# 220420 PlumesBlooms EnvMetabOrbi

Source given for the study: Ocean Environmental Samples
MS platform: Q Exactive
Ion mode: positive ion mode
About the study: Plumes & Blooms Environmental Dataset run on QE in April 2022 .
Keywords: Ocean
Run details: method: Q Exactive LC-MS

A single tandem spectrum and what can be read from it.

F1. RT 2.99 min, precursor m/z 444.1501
big peaks [20-100%] at m/z 97.029 [C5H5O2+]; 111.044 [C6H7O2+]; 213.092 [C14H13O2+]; 285.113 [C17H17O4+ loss of C2H9NO7]; 299.092 [C17H15O5+ loss of C2H11NO6]; 317.102 [C17H17O6+ loss of C2H9NO5]; 317.138 [C18H21O5+ loss of CH5NO6]; 327.123; 335.113 [C17H19O7+ loss of C2H7NO4]; 345.097 [C18H17O7+ loss of CH9NO4]; 345.134; 349.093 [C17H17O8+ loss of C2H9NO3]; 363.108 [C18H19O8+ loss of CH7NO3]; 363.145; 373.087; 373.131; 381.117; 391.102 [C19H19O9+ loss of 2 H2O + NH3]; 391.140; 409.113 [C19H21O10+ loss of H2O + NH3]; 409.153; 427.118.

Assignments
F1 (444.1501): C19H26NO11+; most likely C19H22O11 as [M+NH4]+. No structure assigned.
